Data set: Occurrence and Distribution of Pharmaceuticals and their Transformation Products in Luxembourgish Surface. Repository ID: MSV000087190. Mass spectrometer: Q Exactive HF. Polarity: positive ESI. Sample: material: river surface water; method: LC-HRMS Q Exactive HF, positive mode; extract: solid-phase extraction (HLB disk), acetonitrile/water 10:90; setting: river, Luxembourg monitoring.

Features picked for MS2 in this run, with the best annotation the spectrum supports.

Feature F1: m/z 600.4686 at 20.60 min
  (89.0599 999) C4H9O2+
  (133.0862 564) C6H13O3+
  (177.1124 105) C8H17O4+
  (87.0443 55)
  (57.0702 27) C4H9+
  (71.0857 26) C5H11+
  (207.0665 24)
  (85.1013 20) C6H13+
  (73.0649 18) C4H9O+
  (121.0863 16)
  (301.1124 13)
  (117.0913 13) C6H13O2+
  (532.3466 12)
  (131.0706 12)
Assignment: C30H62O10, seen as [M+NH4]+. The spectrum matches Polidocanol, CCCCCCCCCCCCOCCOCCOCCOCCOCCOCCOCCOCCOCCO (MSI level 2). Chain, branch and double-bond positions are not determined. Class: Organic oxygen compounds > Organooxygen compounds.

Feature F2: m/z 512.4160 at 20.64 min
  (89.0599 999) C4H9O2+
  (133.0862 679) C6H13O3+
  (177.1124 130) C8H17O4+
  (57.0701 41) C4H9+
  (71.0856 37)
  (87.0442 31)
  (327.2018 27)
  (85.1013 24)
  (73.0649 23)
  (283.1748 18)
  (301.1116 11)
  (131.0706 11)
Assignment: C26H58NO8+; most likely C26H54O8 as [M+NH4]+. No structure assigned. Likely class: Organooxygen compounds.
Structure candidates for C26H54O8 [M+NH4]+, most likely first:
  Dodecylheptaglycol, CCCCCCCCCCCCOCCOCCOCCOCCOCCOCCOCCO: 0.30
  CCCCCCCCCCC(C)OCCOCCOCCOCCOCCOCCOCCO (in silico): 0.05
  other: 0.65

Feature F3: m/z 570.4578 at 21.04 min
  (89.0599 999) C4H9O2+
  (133.0862 590) C6H13O3+
  (177.1124 117) C8H17O4+
  (71.0857 52) C5H11+
  (57.0702 47) C4H9+
  (87.0443 34)
  (85.1014 32)
  (73.0649 23)
  (107.0706 21)
  (131.0705 15)
  (221.1384 10)
  (121.0862 10)
Assignment: C29H64NO9+; most likely C29H60O9 as [M+NH4]+. No structure assigned. Likely class: Organooxygen compounds.
Structure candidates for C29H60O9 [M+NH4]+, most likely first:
  CCCCCCCCCCCC(C)OCCOCCOCCOCCOCCOCCOCCOCCO: 0.26
  CCCCCCCCCCCCCOCCOCCOCCOCCOCCOCCOCCOCCO: 0.14
  CCCCCCCCCCC(CC)OCCOCCOCCOCCOCCOCCOCCOCCO (in silico): 0.04
  CCCCCCC(CCCCCC)OCCOCCOCCOCCOCCOCCOCCOCCO (in silico): 0.03
  other: 0.53

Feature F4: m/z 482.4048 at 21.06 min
  (89.0599 999)
  (133.0861 599)
  (177.1124 126)
  (71.0857 78) C5H11+
  (283.1754 75) C12H27O7+
  (57.0702 72) C4H9+
  (85.1014 38)
  (87.0442 21)
  (239.1490 18)
  (151.0969 17)
  (195.1233 17)
  (107.0705 14)
  (73.0648 13)
  (121.0862 13)
Assignment: C25H56NO7+; most likely C25H52O7 as [M+NH4]+. No structure assigned. Likely class: Organooxygen compounds.
Structure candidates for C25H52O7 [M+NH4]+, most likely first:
  CCCCCCCCCCCCCOCCOCCOCCOCCOCCOCCO: 0.30
  CC(C)CCCCCCCCCCOCCOCCOCCOCCOCCOCCO: 0.11
  other: 0.59

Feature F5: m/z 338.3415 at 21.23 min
  (97.1014 999) C7H13+
  (83.0857 965) C6H11+
  (69.0700 709) C5H9+
  (338.3419 669) C22H44NO+ (precursor)
  (57.0701 649) C4H9+
  (71.0857 570) C5H11+
  (95.0857 561) C7H11+
  (111.1170 547) C8H15+
  (81.0700 512) C6H9+
  (109.1014 480) C8H13+
  (303.3049 470) C22H39+
  (135.1170 463) C10H15+
  (114.0916 405) C6H12NO+
  (149.1328 322) C11H17+
Assignment: [M+H]+ of FA 22:1 amide, C22H43NO; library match, given at the level the spectrum supports. Compound class: fatty acid amide.

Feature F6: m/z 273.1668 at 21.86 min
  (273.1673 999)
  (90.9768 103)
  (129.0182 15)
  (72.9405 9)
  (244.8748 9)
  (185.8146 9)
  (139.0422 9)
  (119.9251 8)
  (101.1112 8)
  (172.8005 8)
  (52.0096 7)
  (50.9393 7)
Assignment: No annotation.

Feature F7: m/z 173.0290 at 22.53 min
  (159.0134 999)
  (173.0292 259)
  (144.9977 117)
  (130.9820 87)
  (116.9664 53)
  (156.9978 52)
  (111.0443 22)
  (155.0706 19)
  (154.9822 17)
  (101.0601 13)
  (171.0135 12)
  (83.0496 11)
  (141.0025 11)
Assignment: No confident match or formula.

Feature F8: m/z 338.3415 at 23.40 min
  (83.0857 999) C6H11+
  (97.1014 926) C7H13+
  (69.0700 699) C5H9+
  (338.3418 669) C22H44NO+ (precursor)
  (57.0702 586) C4H9+
  (95.0857 572) C7H11+
  (81.0700 495) C6H9+
  (111.1170 487) C8H15+
  (71.0857 468) C5H11+
  (135.1170 444) C10H15+
  (114.0915 404) C6H12NO+
  (303.3046 383) C22H39+
  (109.1014 375) C8H13+
  (149.1327 369) C11H17+
Assignment: Ion formula C22H44NO+; adduct and structure open. Likely class: Fatty Acyls. May be an in-source fragment.

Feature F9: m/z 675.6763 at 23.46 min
  (338.3418 999) C22H44NO+
  (97.1014 823) C7H13+
  (83.0857 808) C6H11+
  (321.3152 623) C22H41O+
  (69.0701 599) C5H9+
  (111.1170 565) C8H15+
  (303.3047 539) C22H39+
  (95.0857 530) C7H11+
  (57.0701 472) C4H9+
  (135.1170 424) C10H15+
  (81.0700 407) C6H9+
  (109.1014 387) C8H13+
  (71.0857 387) C5H11+
  (149.1326 382) C11H17+
Assignment: Ion formula C44H87N2O2+; adduct and structure open. Likely class: Fatty Acyls.

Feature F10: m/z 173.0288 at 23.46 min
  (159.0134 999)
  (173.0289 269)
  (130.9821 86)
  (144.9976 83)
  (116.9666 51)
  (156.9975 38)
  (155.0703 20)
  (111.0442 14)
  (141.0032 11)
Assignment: No confident match or formula.

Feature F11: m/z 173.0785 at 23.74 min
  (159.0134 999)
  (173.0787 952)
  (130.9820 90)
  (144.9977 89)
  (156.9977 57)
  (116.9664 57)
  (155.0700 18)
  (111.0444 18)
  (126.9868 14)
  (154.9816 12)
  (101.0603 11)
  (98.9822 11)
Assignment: Unknown.

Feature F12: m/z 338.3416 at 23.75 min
  (83.0857 999) C6H11+
  (97.1014 973) C7H13+
  (69.0700 681) C5H9+
  (95.0857 573) C7H11+
  (338.3419 571) C22H44NO+ (precursor)
  (57.0702 559) C4H9+
  (111.1170 552) C8H15+
  (81.0700 502) C6H9+
  (71.0857 495) C5H11+
  (135.1170 475) C10H15+
  (109.1014 408) C8H13+
  (114.0915 393) C6H12NO+
  (303.3047 391) C22H39+
  (149.1327 385) C11H17+
Assignment: Ion formula C22H44NO+; adduct and structure open. Likely class: Fatty Acyls. May be an in-source fragment.

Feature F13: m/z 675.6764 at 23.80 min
  (338.3421 999) C22H44NO+
  (97.1014 824) C7H13+
  (83.0857 819) C6H11+
  (95.0857 635) C7H11+
  (111.1171 606) C8H15+
  (303.3046 593) C22H39+
  (321.3152 578) C22H41O+
  (135.1170 569) C10H15+
  (69.0701 496) C5H9+
  (71.0857 419) C5H11+
  (57.0702 409) C4H9+
  (109.1015 394) C8H13+
  (81.0700 374) C6H9+
  (114.0917 356) C6H12NO+
Assignment: Ion formula C44H87N2O2+; adduct and structure open. Likely class: Fatty Acyls.

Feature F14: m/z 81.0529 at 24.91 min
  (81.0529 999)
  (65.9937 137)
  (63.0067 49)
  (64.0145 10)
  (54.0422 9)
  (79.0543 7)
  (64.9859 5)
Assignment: Unassigned.

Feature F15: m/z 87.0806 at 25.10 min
  (55.0545 999) C4H7+
  (87.0806 495) C5H11O+ (precursor)
  (69.0700 96) C5H9+
  (59.0494 40)
  (53.0389 28)
  (53.0025 15)
  (58.9610 14)
  (57.0703 12)
Assignment: C5H11O+; most likely C5H10O as [M+H]+. No structure assigned. Likely class: Organooxygen compounds.
Structure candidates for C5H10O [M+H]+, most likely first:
  Pentanal, CCCCC=O: 0.06
  2-Pentanone, CCCC(C)=O: 0.05
  Isovaleraldehyde, CC(C)CC=O: 0.05
  other: 0.84

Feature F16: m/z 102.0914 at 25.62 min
  (102.0915 999) C5H12NO+ (precursor)
  (58.0654 190) C3H8N+
  (74.0965 68) C4H12N+
  (74.0601 65) C3H8NO+
  (57.0702 28) C4H9+
  (74.0237 16)
  (84.0810 14) C5H10N+
  (56.0498 14) C3H6N+
  (72.0809 13) C4H10N+
  (85.0286 9)
  (84.0445 8)
  (85.0650 6)
  (60.0446 6)
  (57.0338 5)
Assignment: Ion formula C5H12NO+; adduct and structure open.

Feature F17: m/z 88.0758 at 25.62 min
  (88.0758 999) C4H10NO+ (precursor)
  (70.0653 262) C4H8N+
  (60.0810 71) C3H10N+
  (72.9982 34)
  (58.0654 32) C3H8N+
  (56.0497 16) C3H6N+
  (60.0446 8)
  (71.0493 8)
Assignment: C4H10NO+; most likely C4H9NO as [M+H]+. No structure assigned.
Structure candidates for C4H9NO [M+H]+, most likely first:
  2-methylazetidin-2-ol, CC1(O)CCN1: 0.04
  3-aminobut-3-en-2-ol, C=C(N)C(C)O: 0.04
  1-imino-2-methylpropan-2-ol, CC(C)(O)C=N: 0.03
  other: 0.89

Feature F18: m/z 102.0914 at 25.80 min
  (102.0915 999) C5H12NO+ (precursor)
  (58.0654 200) C3H8N+
  (74.0965 58) C4H12N+
  (74.0601 51) C3H8NO+
  (57.0701 34) C4H9+
  (84.0809 13) C5H10N+
  (74.0237 13)
  (56.0497 13) C3H6N+
  (72.0808 11) C4H10N+
  (85.0649 6)
  (84.0445 6)
  (85.0285 6)
  (60.0446 6)
Assignment: Ion formula C5H12NO+; adduct and structure open.

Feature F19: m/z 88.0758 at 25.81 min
  (88.0758 999) C4H10NO+ (precursor)
  (70.0653 257) C4H8N+
  (60.0810 91) C3H10N+
  (58.0654 34) C3H8N+
  (72.9982 30)
  (56.0497 21) C3H6N+
  (71.0493 9)
  (60.0446 9)
Assignment: C4H10NO+; most likely C4H9NO as [M+H]+. No structure assigned.
Structure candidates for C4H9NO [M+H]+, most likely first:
  2-methylazetidin-2-ol, CC1(O)CCN1: 0.04
  3-aminobut-3-en-2-ol, C=C(N)C(C)O: 0.04
  1-imino-2-methylpropan-2-ol, CC(C)(O)C=N: 0.03
  other: 0.89

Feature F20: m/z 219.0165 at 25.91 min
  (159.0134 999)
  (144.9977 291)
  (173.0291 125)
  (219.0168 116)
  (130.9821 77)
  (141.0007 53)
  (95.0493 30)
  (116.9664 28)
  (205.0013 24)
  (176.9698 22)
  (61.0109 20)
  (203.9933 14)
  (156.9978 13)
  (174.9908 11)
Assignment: No confident match or formula.

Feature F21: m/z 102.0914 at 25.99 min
  (102.0915 999) C5H12NO+ (precursor)
  (58.0654 198) C3H8N+
  (74.0965 54) C4H12N+
  (74.0602 41) C3H8NO+
  (57.0702 32) C4H9+
  (84.0810 15) C5H10N+
  (72.0808 13) C4H10N+
  (56.0497 10) C3H6N+
  (74.0237 10)
  (84.0445 7)
  (85.0649 6)
  (60.0446 6)
Assignment: Ion formula C5H12NO+; adduct and structure open.

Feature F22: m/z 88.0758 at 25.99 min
  (88.0758 999) C4H10NO+ (precursor)
  (70.0652 270) C4H8N+
  (60.0810 86) C3H10N+
  (58.0654 40) C3H8N+
  (72.9981 33)
  (56.0497 23) C3H6N+
  (71.0493 9)
  (60.0447 9)
Assignment: C4H10NO+; most likely C4H9NO as [M+H]+. No structure assigned.
Structure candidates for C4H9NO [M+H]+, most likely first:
  2-methylazetidin-2-ol, CC1(O)CCN1: 0.04
  3-aminobut-3-en-2-ol, C=C(N)C(C)O: 0.04
  1-imino-2-methylpropan-2-ol, CC(C)(O)C=N: 0.03
  other: 0.89

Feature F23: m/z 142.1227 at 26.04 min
  (142.1229 999) C8H16NO+ (precursor)
  (60.0446 105) C2H6NO+
  (83.0856 54) C6H11+
  (110.0603 49)
  (55.0545 42) C4H7+
  (125.0599 33)
  (82.0651 30) C5H8N+
  (58.0654 27) C3H8N+
  (124.0758 26)
  (86.0602 25) C4H8NO+
  (55.0180 24) C3H3O+
  (84.0808 22) C5H10N+
  (97.0651 22) C6H9O+
  (59.9512 16)
Assignment: Ion formula C8H16NO+; adduct and structure open.
Structure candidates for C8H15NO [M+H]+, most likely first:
  N-Cyclohexylacetamide, CC(=O)NC1CCCCC1: 0.14
  other: 0.86

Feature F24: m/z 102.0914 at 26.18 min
  (102.0915 999) C5H12NO+ (precursor)
  (58.0654 195) C3H8N+
  (74.0965 57) C4H12N+
  (74.0601 36) C3H8NO+
  (57.0701 28) C4H9+
  (84.0809 14) C5H10N+
  (72.0809 12) C4H10N+
  (56.0497 10) C3H6N+
  (74.0239 9)
  (84.0446 6)
  (85.0649 6)
  (85.0285 5)
  (60.0446 5)
Assignment: Ion formula C5H12NO+; adduct and structure open.

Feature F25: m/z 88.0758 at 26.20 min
  (88.0759 999) C4H10NO+ (precursor)
  (70.0653 268) C4H8N+
  (60.0810 89) C3H10N+
  (58.0654 45) C3H8N+
  (72.9982 32)
  (56.0498 24) C3H6N+
  (71.0492 12) C4H7O+
  (60.0446 9)
  (68.0496 6)
Assignment: C4H10NO+; most likely C4H9NO as [M+H]+. No structure assigned.
Structure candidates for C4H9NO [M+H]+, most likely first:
  2-methylazetidin-2-ol, CC1(O)CCN1: 0.04
  3-aminobut-3-en-2-ol, C=C(N)C(C)O: 0.04
  1-imino-2-methylpropan-2-ol, CC(C)(O)C=N: 0.03
  other: 0.89

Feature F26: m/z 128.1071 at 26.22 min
  (128.1072 999) C7H14NO+ (precursor)
  (83.0857 292) C6H11+
  (55.0546 83) C4H7+
  (82.0653 78) C5H8N+
  (100.0758 53) C5H10NO+
  (72.0445 44) C3H6NO+
  (86.0966 42) C5H12N+
  (110.0966 34) C7H12N+
  (69.0335 33) C4H5O+
  (110.0603 32)
  (58.0290 31) C2H4NO+
  (96.0446 27)
  (70.0652 27) C4H8N+
  (86.0600 23) C4H8NO+
Assignment: Ion formula C7H14NO+; adduct and structure open.

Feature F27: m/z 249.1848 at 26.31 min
  (231.1746 999) C16H23O+
  (249.1851 849) C16H25O2+ (precursor)
  (161.0964 574) C11H13O+
  (165.1279 140) C11H17O+
  (189.1641 136) C14H21+
  (205.0009 130)
  (133.1014 130) C10H13+
  (191.1434 128) C13H19O+
  (189.1279 103) C13H17O+
  (175.1120 103) C12H15O+
  (235.0113 92)
  (213.1638 90) C16H21+
  (147.1171 86) C11H15+
  (151.1120 83) C10H15O+
Assignment: C16H25O2+; most likely C16H24O2 as [M+H]+. No structure assigned.

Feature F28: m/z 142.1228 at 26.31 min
  (142.1229 999) C8H16NO+ (precursor)
  (60.0447 90) C2H6NO+
  (83.0857 79) C6H11+
  (110.0602 46)
  (124.0759 40)
  (55.0545 32) C4H7+
  (125.0597 29)
  (58.0653 27) C3H8N+
  (96.0811 23) C6H10N+
  (124.1125 22) C8H14N+
  (55.0181 21) C3H3O+
  (82.0651 20) C5H8N+
  (97.0648 19) C6H9O+
  (124.0216 19)
Assignment: Ion formula C8H16NO+; adduct and structure open.
Structure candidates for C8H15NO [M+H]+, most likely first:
  N-Cyclohexylacetamide, CC(=O)NC1CCCCC1: 0.14
  other: 0.86

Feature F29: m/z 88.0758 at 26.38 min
  (88.0758 999) C4H10NO+ (precursor)
  (70.0653 263) C4H8N+
  (60.0810 98) C3H10N+
  (58.0654 38) C3H8N+
  (72.9982 37)
  (56.0497 24) C3H6N+
  (60.0447 10)
  (71.0492 9)
  (68.0496 8)
Assignment: C4H10NO+; most likely C4H9NO as [M+H]+. No structure assigned.
Structure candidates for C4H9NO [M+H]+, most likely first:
  2-methylazetidin-2-ol, CC1(O)CCN1: 0.04
  3-aminobut-3-en-2-ol, C=C(N)C(C)O: 0.04
  1-imino-2-methylpropan-2-ol, CC(C)(O)C=N: 0.03
  other: 0.89

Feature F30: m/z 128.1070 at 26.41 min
  (128.1071 999) C7H14NO+ (precursor)
  (83.0856 252) C6H11+
  (55.0545 90) C4H7+
  (100.0758 74) C5H10NO+
  (82.0652 51) C5H8N+
  (69.0337 46) C4H5O+
  (58.0290 45) C2H4NO+
  (110.0602 33)
  (110.0966 26) C7H12N+
  (96.0448 23)
  (86.0965 22) C5H12N+
  (72.0445 18) C3H6NO+
  (86.0601 18) C4H8NO+
  (58.0652 17) C3H8N+
Assignment: Ion formula C7H14NO+; adduct and structure open.
Structure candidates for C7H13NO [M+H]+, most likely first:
  N-Cyclohexylformamide, O=CNC1CCCCC1: 0.21
  other: 0.79
